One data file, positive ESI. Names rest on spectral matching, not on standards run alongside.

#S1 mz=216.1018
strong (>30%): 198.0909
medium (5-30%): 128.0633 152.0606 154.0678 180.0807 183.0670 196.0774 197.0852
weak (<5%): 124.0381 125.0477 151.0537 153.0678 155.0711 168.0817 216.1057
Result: The ion is C13H14NO2+. (p = 1.00). Observed at 8.6 min.
Peak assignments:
  m/z 198.0909 C13H12NO+ (loss of H2O)
  m/z 183.0670 C12H9NO+•
  m/z 180.0807 C13H10N+ (loss of 2 H2O)
  m/z 168.0817 C12H10N+ (loss of CH4O2)
  m/z 151.0537 C12H7+ (loss of CH7NO2)

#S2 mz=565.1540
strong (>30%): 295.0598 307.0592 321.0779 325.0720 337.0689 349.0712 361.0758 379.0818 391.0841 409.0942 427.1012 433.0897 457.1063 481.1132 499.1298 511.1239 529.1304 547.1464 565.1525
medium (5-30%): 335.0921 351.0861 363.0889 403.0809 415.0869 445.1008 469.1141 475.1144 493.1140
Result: [M+H]+, C26H28O14, O=c1cc(-c2ccc(O)cc2)oc2c(C3OC(CO)C(O)C(O)C3O)c(O)c(C3OCC(O)C(O)C3O)c(O)c12, Isoschaftoside [level 2] Alternative with the same formula: Schaftoside (O=c1cc(-c2ccc(O)cc2)oc2c(C3OCC(O)C(O)C3O)c(O)c(C3OC(CO)C(O)C(O)C3O)c(O)c12). Class: Phenylpropanoids and polyketides > Flavonoids. Observed at 8.6 min.
Peak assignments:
  m/z 565.1525 C26H29O14+ (precursor)
  m/z 547.1464 C26H27O13+ (loss of H2O)
  m/z 511.1239 C26H23O11+ (loss of 3 H2O)
  m/z 493.1140 C26H21O10+ (loss of H8O4)
  m/z 481.1132 C25H21O10+ (loss of CH8O4)
  m/z 469.1141 C24H21O10+ (loss of C2H8O4)
  m/z 433.0897 C24H17O8+
  m/z 427.1012 C22H19O9+
  m/z 403.0809 C23H15O7+
  m/z 351.0861 C20H15O6+
  m/z 335.0921 C20H15O5+
  m/z 325.0720 C18H13O6+
  m/z 321.0779 C19H13O5+
  m/z 307.0592 C18H11O5+
  m/z 295.0598 C17H11O5+

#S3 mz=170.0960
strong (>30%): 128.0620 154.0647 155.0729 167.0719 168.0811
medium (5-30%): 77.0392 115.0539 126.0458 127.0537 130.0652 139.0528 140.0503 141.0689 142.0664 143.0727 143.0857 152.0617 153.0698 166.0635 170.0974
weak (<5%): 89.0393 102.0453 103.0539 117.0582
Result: The ion is C12H12N+. (p = 1.00). Observed at 8.6 min.
Peak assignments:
  m/z 170.0974 C12H12N+ (precursor)
  m/z 155.0729 C11H9N+•
  m/z 154.0647 C11H8N+ (loss of CH4)
  m/z 153.0698 C12H9+ (loss of NH3)
  m/z 152.0617 C12H8+•
  m/z 143.0857 C11H11+ (loss of HCN)
  m/z 142.0664 C10H8N+ (loss of C2H4)
  m/z 140.0503 C10H6N+ (loss of C2H6)
  m/z 130.0652 C9H8N+ (loss of C3H4)
  m/z 128.0620 C10H8+•
  m/z 127.0537 C10H7+ (loss of C2H5N)
  m/z 115.0539 C9H7+ (loss of C3H5N)
  m/z 103.0539 C8H7+ (loss of C4H5N)
  m/z 89.0393 C7H5+ (loss of C5H7N)
  m/z 77.0392 C6H5+ (loss of C6H7N)

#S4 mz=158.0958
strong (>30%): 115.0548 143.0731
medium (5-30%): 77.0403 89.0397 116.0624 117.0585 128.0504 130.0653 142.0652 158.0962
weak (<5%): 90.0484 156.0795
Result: The ion is C11H12N+. May be an in-source fragment. (p = 1.00). Observed at 8.6 min.
Peak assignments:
  m/z 158.0962 C11H12N+ (precursor)
  m/z 143.0731 C10H9N+•
  m/z 142.0652 C10H8N+ (loss of CH4)
  m/z 130.0653 C9H8N+ (loss of C2H4)
  m/z 128.0504 C9H6N+ (loss of C2H6)
  m/z 117.0585 C8H7N+•
  m/z 115.0548 C9H7+ (loss of C2H5N)
  m/z 89.0397 C7H5+ (loss of C4H7N)

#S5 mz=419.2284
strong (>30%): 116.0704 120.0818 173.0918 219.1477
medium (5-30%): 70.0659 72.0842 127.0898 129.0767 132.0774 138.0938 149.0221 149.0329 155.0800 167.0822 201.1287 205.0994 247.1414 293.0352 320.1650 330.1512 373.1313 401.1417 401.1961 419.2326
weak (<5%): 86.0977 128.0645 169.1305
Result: Likely formula C21H30N4O5 ([M+H]+, ion C21H31N4O5+). Likely class: Polypeptides. (p = 0.98). Observed at 8.7 min.
Possible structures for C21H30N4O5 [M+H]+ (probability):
  0.19 CC(C)C(N)C(=O)NC(Cc1ccccc1)C(=O)NCC(=O)N1CCCC1C(=O)O (in silico)
  0.81 something else
Peak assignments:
  m/z 419.2326 C21H31N4O5+ (precursor)
  m/z 401.1961 C21H27N3O5+•
  m/z 320.1650 C19H20N4O+•
  m/z 247.1414 C9H19N4O4+
  m/z 201.1287 C14H17O+
  m/z 173.0918 C7H13N2O3+
  m/z 167.0822 C8H11N2O2+
  m/z 132.0774 C4H10N3O2+
  m/z 129.0767 C4H9N4O+
  m/z 120.0818 C8H10N+
  m/z 116.0704 C5H10NO2+
  m/z 86.0977 C5H12N+
  m/z 70.0659 C4H8N+

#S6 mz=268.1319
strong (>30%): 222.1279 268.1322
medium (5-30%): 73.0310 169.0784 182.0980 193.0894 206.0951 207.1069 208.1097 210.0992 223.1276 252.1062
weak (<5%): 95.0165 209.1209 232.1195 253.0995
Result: Likely formula C17H17NO2 ([M+H]+, ion C17H18NO2+). (p = 0.91). Observed at 8.8 min.
Peak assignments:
  m/z 268.1322 C17H18NO2+ (precursor)
  m/z 222.1279 C16H16N+ (loss of CH2O2)
  m/z 193.0894 C14H11N+•
  m/z 182.0980 C13H12N+ (loss of C4H6O2)

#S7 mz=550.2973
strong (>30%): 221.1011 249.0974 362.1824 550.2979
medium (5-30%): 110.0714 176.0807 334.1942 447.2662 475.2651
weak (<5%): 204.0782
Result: Likely formula C25H39N7O7 ([M+H]+, ion C25H40N7O7+). Likely class: Polypeptides. (p = 0.97). Observed at 8.8 min.
Peak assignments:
  m/z 550.2979 C25H40N7O7+ (precursor)
  m/z 475.2651 C23H35N6O5+ (loss of C2H5NO2)
  m/z 362.1824 C17H24N5O4+
  m/z 204.0782 C10H10N3O2+
  m/z 110.0714 C5H8N3+

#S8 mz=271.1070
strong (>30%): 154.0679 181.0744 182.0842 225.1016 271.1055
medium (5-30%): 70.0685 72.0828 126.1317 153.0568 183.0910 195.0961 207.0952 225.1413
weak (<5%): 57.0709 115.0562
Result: Likely formula C15H14N2O3 ([M+H]+, ion C15H15N2O3+). (p = 0.94). Observed at 8.8 min.
Possible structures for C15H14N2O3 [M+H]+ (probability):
  0.07 5-[4-[acetyl(methyl)amino]phenyl]pyridine-2-carboxylic acid, CC(=O)N(C)c1ccc(-c2ccc(C(=O)O)nc2)cc1
  0.04 Cc1cc(-c2cncnc2)c(O)c2c1CC(C)OC2=O
  0.89 something else
Peak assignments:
  m/z 271.1055 C15H15N2O3+ (precursor)
  m/z 225.1016 C14H13N2O+ (loss of CH2O2)
  m/z 183.0910 C12H11N2+ (loss of C3H4O3)
  m/z 182.0842 C12H10N2+•
  m/z 181.0744 C9H11NO3+•
  m/z 153.0568 C11H7N+•
  m/z 57.0709 C4H9+

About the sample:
Source given for the study: vinegar
Mass spectrometer: Agilent 5977B,  TripleTOF5600
Material: commercial vinegar
Title: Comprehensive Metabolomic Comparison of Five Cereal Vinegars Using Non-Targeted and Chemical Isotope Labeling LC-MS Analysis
Keywords: GC-MS, LC-MS
